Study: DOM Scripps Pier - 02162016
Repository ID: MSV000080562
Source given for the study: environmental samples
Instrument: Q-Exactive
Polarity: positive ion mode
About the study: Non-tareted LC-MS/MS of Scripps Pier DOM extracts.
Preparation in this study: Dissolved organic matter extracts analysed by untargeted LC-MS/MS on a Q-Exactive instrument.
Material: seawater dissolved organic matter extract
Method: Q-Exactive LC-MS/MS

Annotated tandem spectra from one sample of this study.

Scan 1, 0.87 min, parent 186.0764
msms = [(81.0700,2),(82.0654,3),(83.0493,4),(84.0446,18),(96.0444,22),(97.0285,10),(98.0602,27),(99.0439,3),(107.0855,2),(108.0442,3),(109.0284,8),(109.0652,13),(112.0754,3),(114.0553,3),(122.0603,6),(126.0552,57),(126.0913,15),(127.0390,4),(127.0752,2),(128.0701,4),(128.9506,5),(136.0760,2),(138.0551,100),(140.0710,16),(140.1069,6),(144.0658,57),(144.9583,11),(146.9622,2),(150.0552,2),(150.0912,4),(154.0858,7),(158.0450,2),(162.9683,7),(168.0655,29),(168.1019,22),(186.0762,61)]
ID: Composition C8H12NO4+; not identified further. May be an in-source fragment.
Peak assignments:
  84.0446 C4H6NO+
  96.0444 C5H6NO+
  97.0285 C5H5O2+
  98.0602 C5H8NO+
  109.0284 C6H5O2+
  109.0652 C7H9O+
  122.0603 C7H8NO+
  126.0552 C6H8NO2+
  138.0551 C7H8NO2+
  140.0710 C7H10NO2+
  144.0658 C6H10NO3+
  168.0655 C8H10NO3+
  186.0762 C8H12NO4+ (precursor)

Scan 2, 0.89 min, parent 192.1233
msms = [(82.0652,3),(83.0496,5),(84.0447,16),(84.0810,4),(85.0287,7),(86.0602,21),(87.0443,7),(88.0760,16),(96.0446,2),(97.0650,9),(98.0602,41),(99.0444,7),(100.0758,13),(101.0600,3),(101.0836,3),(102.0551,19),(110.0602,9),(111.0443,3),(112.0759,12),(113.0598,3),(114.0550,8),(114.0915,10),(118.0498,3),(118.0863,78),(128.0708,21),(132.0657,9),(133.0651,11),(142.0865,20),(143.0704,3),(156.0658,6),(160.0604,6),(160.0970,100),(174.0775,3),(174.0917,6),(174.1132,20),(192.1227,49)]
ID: Composition C8H18NO4+; not identified further. Class: Organooxygen compounds.
Peak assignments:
  83.0496 C5H7O+
  84.0447 C4H6NO+
  85.0287 C4H5O2+
  86.0602 C4H8NO+
  87.0443 C4H7O2+
  88.0760 C4H10NO+
  97.0650 C6H9O+
  98.0602 C5H8NO+
  99.0444 C5H7O2+
  100.0758 C5H10NO+
  102.0551 C4H8NO2+
  110.0602 C6H8NO+
  112.0759 C6H10NO+
  114.0550 C5H8NO2+
  114.0915 C6H12NO+
  118.0863 C5H12NO2+
  128.0708 C6H10NO2+
  132.0657 C5H10NO3+
  142.0865 C7H12NO2+
  160.0970 C7H14NO3+
  174.1132 C8H16NO3+
  192.1227 C8H18NO4+ (precursor)

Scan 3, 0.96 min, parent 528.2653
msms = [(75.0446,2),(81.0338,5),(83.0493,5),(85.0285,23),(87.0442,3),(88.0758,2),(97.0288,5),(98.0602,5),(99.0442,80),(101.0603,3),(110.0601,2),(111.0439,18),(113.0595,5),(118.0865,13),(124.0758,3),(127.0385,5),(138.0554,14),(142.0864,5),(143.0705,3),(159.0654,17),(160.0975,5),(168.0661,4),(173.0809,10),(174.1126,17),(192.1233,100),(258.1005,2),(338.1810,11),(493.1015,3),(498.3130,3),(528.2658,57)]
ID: Composition C22H42NO13+; not identified further. Class: Organooxygen compounds.
Peak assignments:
  81.0338 C5H5O+
  83.0493 C5H7O+
  85.0285 C4H5O2+
  97.0288 C5H5O2+
  98.0602 C5H8NO+
  99.0442 C5H7O2+
  111.0439 C6H7O2+
  113.0595 C6H9O2+
  118.0865 C5H12NO2+
  127.0385 C6H7O3+
  138.0554 C7H8NO2+
  142.0864 C7H12NO2+
  159.0654 C7H11O4+
  160.0975 C7H14NO3+
  173.0809 C8H13O4+
  174.1126 C8H16NO3+
  192.1233 C8H18NO4+
  338.1810 C14H28NO8+
  528.2658 C22H42NO13+ (precursor)

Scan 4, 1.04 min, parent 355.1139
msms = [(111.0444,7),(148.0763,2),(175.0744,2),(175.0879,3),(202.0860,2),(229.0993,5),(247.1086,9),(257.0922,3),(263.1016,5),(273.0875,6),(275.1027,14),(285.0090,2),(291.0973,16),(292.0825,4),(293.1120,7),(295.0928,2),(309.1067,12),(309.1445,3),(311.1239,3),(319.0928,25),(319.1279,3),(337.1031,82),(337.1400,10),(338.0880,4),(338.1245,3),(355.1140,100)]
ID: Likely formula C15H18N2O8 ([M+H]+, ion C15H19N2O8+).
Peak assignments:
  111.0444 C6H7O2+
  247.1086 C13H15N2O3+
  273.0875 C14H13N2O4+
  275.1027 C14H15N2O4+
  291.0973 C14H15N2O5+
  292.0825 C14H14NO6+
  319.0928 C15H15N2O6+
  337.1031 C15H17N2O7+
  338.0880 C15H16NO8+
  355.1140 C15H19N2O8+ (precursor)
Ranked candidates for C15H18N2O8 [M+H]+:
  O=C(O)CCCC(NC=CC1=CC(C(=O)O)=NC(C(=O)O)C1)C(=O)O (in silico) (8%)
  Nc1c(CC(=O)O)c(N)c(CC(=O)O)c(CC(=O)O)c1CCC(=O)O (4%)
  Nc1c(CCC(=O)O)c(CC(=O)O)c(N)c(CC(=O)O)c1CC(=O)O (3%)
  not listed (85%)

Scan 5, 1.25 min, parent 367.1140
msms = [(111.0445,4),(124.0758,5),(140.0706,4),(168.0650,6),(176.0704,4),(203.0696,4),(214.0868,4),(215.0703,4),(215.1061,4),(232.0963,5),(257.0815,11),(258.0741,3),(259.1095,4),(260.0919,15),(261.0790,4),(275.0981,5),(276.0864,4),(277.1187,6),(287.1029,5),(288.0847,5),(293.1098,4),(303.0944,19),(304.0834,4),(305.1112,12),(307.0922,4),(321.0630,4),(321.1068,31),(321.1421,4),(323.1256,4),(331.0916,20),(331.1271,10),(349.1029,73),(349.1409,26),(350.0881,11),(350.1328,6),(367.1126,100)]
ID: Composition C16H19N2O8+; not identified further.
Peak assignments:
  111.0445 C6H7O2+
  124.0758 C7H10NO+
  140.0706 C7H10NO2+
  168.0650 C8H10NO3+
  176.0704 C10H10NO2+
  214.0868 C13H12NO2+
  215.0703 C13H11O3+
  215.1061 C14H15O2+
  232.0963 C13H14NO3+
  257.0815 C15H13O4+
  260.0919 C14H14NO4+
  276.0864 C14H14NO5+
  277.1187 C14H17N2O4+
  287.1029 C15H15N2O4+
  303.0944 C12H17NO8+•
  304.0834 C15H14NO6+
  307.0922 C14H15N2O6+
  323.1256 C15H19N2O6+
  349.1029 C16H17N2O7+
  350.0881 C16H16NO8+
  367.1126 C16H19N2O8+ (precursor)

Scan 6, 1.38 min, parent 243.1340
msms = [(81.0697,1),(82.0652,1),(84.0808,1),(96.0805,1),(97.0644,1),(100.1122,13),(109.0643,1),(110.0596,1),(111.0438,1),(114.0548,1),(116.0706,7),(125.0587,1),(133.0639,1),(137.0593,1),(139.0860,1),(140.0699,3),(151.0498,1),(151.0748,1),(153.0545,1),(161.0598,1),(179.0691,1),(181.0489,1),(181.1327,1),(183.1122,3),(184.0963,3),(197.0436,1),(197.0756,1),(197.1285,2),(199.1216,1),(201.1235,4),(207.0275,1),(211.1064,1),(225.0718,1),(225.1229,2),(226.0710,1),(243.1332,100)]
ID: Likely formula C11H18N2O4 ([M+H]+, ion C11H19N2O4+). Class: Carboxylic acids and derivatives.
Peak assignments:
  81.0697 C6H9+
  82.0652 C5H8N+
  84.0808 C5H10N+
  96.0805 C6H10N+
  97.0644 C6H9O+
  100.1122 C6H14N+
  109.0643 C7H9O+
  110.0596 C6H8NO+
  111.0438 C6H7O2+
  114.0548 C5H8NO2+
  116.0706 C5H10NO2+
  137.0593 C8H9O2+
  139.0860 C7H11N2O+
  140.0699 C7H10NO2+
  151.0748 C9H11O2+
  153.0545 C8H9O3+
  161.0598 C10H9O2+
  183.1122 C9H15N2O2+
  184.0963 C9H14NO3+
  197.1285 C10H17N2O2+
  201.1235 C9H17N2O3+
  225.1229 C11H17N2O3+
  243.1332 C11H19N2O4+ (precursor)

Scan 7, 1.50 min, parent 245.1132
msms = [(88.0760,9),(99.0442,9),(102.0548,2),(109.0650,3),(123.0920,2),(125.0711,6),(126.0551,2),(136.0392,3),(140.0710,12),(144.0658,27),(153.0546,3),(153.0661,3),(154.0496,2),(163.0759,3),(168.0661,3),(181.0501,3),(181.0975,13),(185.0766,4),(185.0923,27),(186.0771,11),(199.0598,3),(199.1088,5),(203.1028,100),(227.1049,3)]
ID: Composition C10H17N2O5+; not identified further. Class: Carboxylic acids and derivatives.
Peak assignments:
  88.0760 C4H10NO+
  99.0442 C5H7O2+
  125.0711 C6H9N2O+
  140.0710 C7H10NO2+
  144.0658 C6H10NO3+
  181.0975 C9H13N2O2+
  185.0923 C8H13N2O3+
  186.0771 C8H12NO4+
  199.1088 C9H15N2O3+
  203.1028 C8H15N2O4+

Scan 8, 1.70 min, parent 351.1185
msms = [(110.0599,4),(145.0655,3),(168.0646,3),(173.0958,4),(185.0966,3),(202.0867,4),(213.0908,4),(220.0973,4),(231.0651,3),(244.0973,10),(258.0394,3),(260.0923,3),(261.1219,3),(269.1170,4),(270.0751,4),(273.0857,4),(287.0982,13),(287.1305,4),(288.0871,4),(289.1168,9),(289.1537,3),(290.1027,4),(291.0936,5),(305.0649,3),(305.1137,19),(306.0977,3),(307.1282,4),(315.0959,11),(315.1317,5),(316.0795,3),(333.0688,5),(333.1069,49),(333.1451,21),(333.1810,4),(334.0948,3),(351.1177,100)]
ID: No annotation.

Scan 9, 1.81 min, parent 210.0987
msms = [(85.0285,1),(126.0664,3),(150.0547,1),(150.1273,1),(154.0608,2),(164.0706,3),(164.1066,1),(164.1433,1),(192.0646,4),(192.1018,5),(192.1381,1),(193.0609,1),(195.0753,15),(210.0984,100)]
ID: Likely formula C8H11N5O2 ([M+H]+, ion C8H12N5O2+). Class: Imidazopyrimidines.
Peak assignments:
  85.0285 C4H5O2+
  126.0664 C5H8N3O+
  154.0608 C6H8N3O2+
  192.0646 C8H8N4O2+•
  195.0753 C7H9N5O2+•
  210.0984 C8H12N5O2+ (precursor)
Ranked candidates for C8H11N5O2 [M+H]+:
  8-hydroxy-6-imino-1,3,9-trimethylpurin-2-one, Cn1c(=N)c2nc(O)n(C)c2n(C)c1=O (8%)
  2-amino-6-methoxy-7,9-dimethylpurin-8-one, COc1nc(N)nc2c1n(C)c(=O)n2C (6%)
  8-Aminocaffeine, Cn1c(=O)c2c(nc(N)n2C)n(C)c1=O (4%)
  Cn1c(=O)c2c(nc(O)n2C)n(C)c1=N (in silico) (3%)
  not listed (79%)

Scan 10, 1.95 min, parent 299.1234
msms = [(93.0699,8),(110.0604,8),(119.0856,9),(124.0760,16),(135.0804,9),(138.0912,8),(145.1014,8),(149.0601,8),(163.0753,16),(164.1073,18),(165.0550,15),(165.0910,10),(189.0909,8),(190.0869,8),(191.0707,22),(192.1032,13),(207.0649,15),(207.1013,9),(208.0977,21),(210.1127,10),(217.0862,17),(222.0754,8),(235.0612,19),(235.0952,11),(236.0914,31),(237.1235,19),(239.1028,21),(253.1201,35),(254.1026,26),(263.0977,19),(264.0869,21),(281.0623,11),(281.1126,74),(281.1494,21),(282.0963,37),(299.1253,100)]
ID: Composition C13H19N2O6+; not identified further.
Peak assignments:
  93.0699 C7H9+
  110.0604 C6H8NO+
  119.0856 C9H11+
  124.0760 C7H10NO+
  135.0804 C9H11O+
  138.0912 C8H12NO+
  145.1014 C11H13+
  149.0601 C9H9O2+
  163.0753 C10H11O2+
  164.1073 C10H14NO+
  165.0550 C9H9O3+
  165.0910 C10H13O2+
  189.0909 C12H13O2+
  190.0869 C11H12NO2+
  191.0707 C11H11O3+
  192.1032 C11H14NO2+
  207.0649 C11H11O4+
  207.1013 C12H15O3+
  208.0977 C11H14NO3+
  210.1127 C11H16NO3+
  235.0612 C12H11O5+
  236.0914 C12H14NO4+
  237.1235 C12H17N2O3+
  239.1028 C11H15N2O4+
  254.1026 C12H16NO5+
  264.0869 C13H14NO5+
  281.1126 C13H17N2O5+
  299.1253 C13H19N2O6+ (precursor)

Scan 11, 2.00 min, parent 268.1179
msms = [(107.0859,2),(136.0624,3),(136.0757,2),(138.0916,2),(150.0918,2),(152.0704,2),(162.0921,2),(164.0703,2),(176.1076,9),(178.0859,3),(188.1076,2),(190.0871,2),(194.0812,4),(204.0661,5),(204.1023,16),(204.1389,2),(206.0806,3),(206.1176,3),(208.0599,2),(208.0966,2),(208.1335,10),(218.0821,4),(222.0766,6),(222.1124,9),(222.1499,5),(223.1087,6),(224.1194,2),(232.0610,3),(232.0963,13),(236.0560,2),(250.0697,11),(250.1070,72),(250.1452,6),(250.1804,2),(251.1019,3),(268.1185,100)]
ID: Likely formula C13H17NO5 ([M+H]+, ion C13H18NO5+).
Peak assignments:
  176.1076 C11H14NO+
  194.0812 C10H12NO3+
  204.0661 C11H10NO3+
  204.1023 C12H14NO2+
  218.0821 C12H12NO3+
  222.0766 C11H12NO4+
  222.1124 C12H16NO3+
  232.0963 C13H14NO3+
  250.1070 C13H16NO4+
  268.1185 C13H18NO5+ (precursor)

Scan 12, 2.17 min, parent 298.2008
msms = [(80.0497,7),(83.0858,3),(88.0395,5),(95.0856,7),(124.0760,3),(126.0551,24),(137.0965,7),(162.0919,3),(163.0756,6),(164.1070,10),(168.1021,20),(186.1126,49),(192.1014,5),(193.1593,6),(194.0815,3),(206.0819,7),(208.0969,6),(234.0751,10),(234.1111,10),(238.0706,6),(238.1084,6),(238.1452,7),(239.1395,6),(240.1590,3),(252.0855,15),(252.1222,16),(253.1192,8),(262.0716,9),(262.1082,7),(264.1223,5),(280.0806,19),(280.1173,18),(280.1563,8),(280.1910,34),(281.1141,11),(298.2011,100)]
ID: Composition C16H28NO4+; not identified further.
Peak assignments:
  80.0497 C5H6N+
  83.0858 C6H11+
  88.0395 C3H6NO2+
  95.0856 C7H11+
  124.0760 C7H10NO+
  126.0551 C6H8NO2+
  137.0965 C9H13O+
  162.0919 C10H12NO+
  163.0756 C10H11O2+
  164.1070 C10H14NO+
  168.1021 C9H14NO2+
  186.1126 C9H16NO3+
  193.1593 C13H21O+
  240.1590 C13H22NO3+
  280.1910 C16H26NO3+
  298.2011 C16H28NO4+ (precursor)

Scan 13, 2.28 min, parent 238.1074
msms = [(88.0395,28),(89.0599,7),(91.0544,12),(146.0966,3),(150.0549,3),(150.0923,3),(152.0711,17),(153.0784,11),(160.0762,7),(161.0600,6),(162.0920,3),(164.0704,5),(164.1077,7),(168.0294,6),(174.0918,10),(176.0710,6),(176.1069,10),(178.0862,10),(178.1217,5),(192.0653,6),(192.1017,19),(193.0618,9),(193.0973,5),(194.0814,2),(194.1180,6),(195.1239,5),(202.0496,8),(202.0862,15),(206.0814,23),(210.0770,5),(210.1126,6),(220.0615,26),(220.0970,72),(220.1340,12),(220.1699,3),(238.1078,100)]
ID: Composition C12H16NO4+; not identified further.
Peak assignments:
  88.0395 C3H6NO2+
  89.0599 C4H9O2+
  91.0544 C7H7+
  150.0923 C9H12NO+
  152.0711 C8H10NO2+
  153.0784 C8H11NO2+•
  160.0762 C10H10NO+
  161.0600 C10H9O2+
  162.0920 C10H12NO+
  164.0704 C9H10NO2+
  164.1077 C10H14NO+
  168.0294 C7H6NO4+
  174.0918 C11H12NO+
  176.0710 C10H10NO2+
  176.1069 C11H14NO+
  178.0862 C10H12NO2+
  192.0653 C10H10NO3+
  192.1017 C11H14NO2+
  194.1180 C11H16NO2+
  202.0862 C12H12NO2+
  206.0814 C11H12NO3+
  210.0770 C10H12NO4+
  210.1126 C11H16NO3+
  220.0970 C12H14NO3+
  238.1078 C12H16NO4+ (precursor)

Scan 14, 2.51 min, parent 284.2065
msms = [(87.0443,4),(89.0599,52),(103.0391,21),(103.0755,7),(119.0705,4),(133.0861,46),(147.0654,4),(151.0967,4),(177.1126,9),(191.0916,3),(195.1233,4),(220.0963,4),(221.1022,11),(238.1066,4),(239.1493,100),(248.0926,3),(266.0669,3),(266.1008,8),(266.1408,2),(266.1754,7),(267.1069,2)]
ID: Likely formula C12H26O6 ([M+NH4]+, ion C12H30NO6+). Class: Organooxygen compounds.
Peak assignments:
  87.0443 C4H7O2+
  89.0599 C4H9O2+
  103.0391 C4H7O3+
  103.0755 C5H11O2+
  119.0705 C5H11O3+
  133.0861 C6H13O3+
  147.0654 C6H11O4+
  151.0967 C6H15O4+
  239.1493 C10H23O6+
Ranked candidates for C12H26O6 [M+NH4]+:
  3,6,9,12,15-Pentaoxaheptadecan-1-ol, CCOCCOCCOCCOCCOCCO (41%)
  not listed (59%)

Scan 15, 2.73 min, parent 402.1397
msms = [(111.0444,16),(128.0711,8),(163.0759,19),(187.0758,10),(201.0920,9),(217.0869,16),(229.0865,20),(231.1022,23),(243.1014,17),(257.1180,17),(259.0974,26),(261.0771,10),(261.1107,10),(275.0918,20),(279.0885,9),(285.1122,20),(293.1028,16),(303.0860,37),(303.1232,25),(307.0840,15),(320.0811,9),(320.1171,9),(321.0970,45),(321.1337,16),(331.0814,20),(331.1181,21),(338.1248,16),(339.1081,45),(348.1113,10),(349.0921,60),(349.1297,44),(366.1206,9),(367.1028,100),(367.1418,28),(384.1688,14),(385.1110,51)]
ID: Likely formula C17H20O10 ([M+NH4]+, ion C17H24NO10+).
Peak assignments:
  111.0444 C6H7O2+
  163.0759 C10H11O2+
  187.0758 C12H11O2+
  201.0920 C13H13O2+
  217.0869 C13H13O3+
  229.0865 C14H13O3+
  231.1022 C14H15O3+
  243.1014 C15H15O3+
  257.1180 C16H17O3+
  259.0974 C15H15O4+
  261.0771 C14H13O5+
  275.0918 C15H15O5+
  293.1028 C15H17O6+
  303.0860 C16H15O6+
  321.0970 C16H17O7+
  331.0814 C17H15O7+
  338.1248 C16H20NO7+
  339.1081 C16H19O8+
  349.0921 C17H17O8+
  367.1028 C17H19O9+

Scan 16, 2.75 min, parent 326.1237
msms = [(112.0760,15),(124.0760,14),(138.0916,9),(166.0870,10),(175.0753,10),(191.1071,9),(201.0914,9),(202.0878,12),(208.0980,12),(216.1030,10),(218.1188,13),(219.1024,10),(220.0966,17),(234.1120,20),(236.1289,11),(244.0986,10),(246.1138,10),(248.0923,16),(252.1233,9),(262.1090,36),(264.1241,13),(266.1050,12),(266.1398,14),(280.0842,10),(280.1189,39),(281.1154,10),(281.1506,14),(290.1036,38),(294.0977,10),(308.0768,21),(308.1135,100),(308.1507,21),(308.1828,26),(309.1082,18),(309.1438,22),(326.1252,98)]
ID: Likely formula C15H19NO7 ([M+H]+, ion C15H20NO7+).
Peak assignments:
  112.0760 C6H10NO+
  124.0760 C7H10NO+
  138.0916 C8H12NO+
  166.0870 C9H12NO2+
  175.0753 C11H11O2+
  191.1071 C12H15O2+
  201.0914 C13H13O2+
  208.0980 C11H14NO3+
  216.1030 C13H14NO2+
  218.1188 C13H16NO2+
  219.1024 C13H15O3+
  220.0966 C12H14NO3+
  234.1120 C13H16NO3+
  236.1289 C13H18NO3+
  246.1138 C14H16NO3+
  248.0923 C13H14NO4+
  252.1233 C13H18NO4+
  264.1241 C14H18NO4+
  280.1189 C14H18NO5+
  290.1036 C15H16NO5+
  294.0977 C14H16NO6+
  308.1135 C15H18NO6+
  326.1252 C15H20NO7+ (precursor)

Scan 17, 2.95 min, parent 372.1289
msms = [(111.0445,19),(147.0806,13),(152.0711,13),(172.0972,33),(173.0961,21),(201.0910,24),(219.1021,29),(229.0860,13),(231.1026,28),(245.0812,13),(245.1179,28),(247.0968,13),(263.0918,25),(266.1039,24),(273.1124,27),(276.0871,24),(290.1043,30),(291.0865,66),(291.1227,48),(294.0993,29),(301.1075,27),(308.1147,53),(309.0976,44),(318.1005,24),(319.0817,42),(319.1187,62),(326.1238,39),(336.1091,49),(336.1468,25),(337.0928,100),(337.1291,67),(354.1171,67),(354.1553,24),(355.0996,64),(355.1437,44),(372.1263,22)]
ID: Composition C16H22NO9+; not identified further.
Peak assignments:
  111.0445 C6H7O2+
  147.0806 C10H11O+
  152.0711 C8H10NO2+
  172.0972 C8H14NO3+
  173.0961 C12H13O+
  201.0910 C13H13O2+
  219.1021 C13H15O3+
  229.0860 C14H13O3+
  231.1026 C14H15O3+
  245.0812 C14H13O4+
  245.1179 C15H17O3+
  247.0968 C14H15O4+
  263.0918 C14H15O5+
  266.1039 C13H16NO5+
  276.0871 C14H14NO5+
  291.0865 C15H15O6+
  308.1147 C15H18NO6+
  309.0976 C15H17O7+
  319.0817 C16H15O7+
  326.1238 C15H20NO7+
  336.1091 C16H18NO7+
  337.0928 C16H17O8+
  372.1263 C16H22NO9+ (precursor)

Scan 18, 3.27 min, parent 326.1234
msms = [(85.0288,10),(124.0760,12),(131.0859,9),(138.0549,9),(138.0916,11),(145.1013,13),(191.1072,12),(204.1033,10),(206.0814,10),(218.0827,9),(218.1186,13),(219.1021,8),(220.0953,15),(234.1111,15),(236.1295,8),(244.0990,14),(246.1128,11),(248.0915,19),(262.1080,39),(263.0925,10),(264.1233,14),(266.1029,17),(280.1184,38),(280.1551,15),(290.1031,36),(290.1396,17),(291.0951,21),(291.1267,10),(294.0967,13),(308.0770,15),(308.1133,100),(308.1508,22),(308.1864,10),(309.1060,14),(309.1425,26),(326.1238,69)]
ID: Likely formula C15H19NO7 ([M+H]+, ion C15H20NO7+).
Peak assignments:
  85.0288 C4H5O2+
  124.0760 C7H10NO+
  131.0859 C10H11+
  138.0549 C7H8NO2+
  138.0916 C8H12NO+
  145.1013 C11H13+
  191.1072 C12H15O2+
  206.0814 C11H12NO3+
  218.1186 C13H16NO2+
  219.1021 C13H15O3+
  236.1295 C13H18NO3+
  246.1128 C14H16NO3+
  248.0915 C13H14NO4+
  262.1080 C14H16NO4+
  263.0925 C14H15O5+
  264.1233 C14H18NO4+
  266.1029 C13H16NO5+
  280.1184 C14H18NO5+
  290.1031 C15H16NO5+
  294.0967 C14H16NO6+
  308.1133 C15H18NO6+
  326.1238 C15H20NO7+ (precursor)
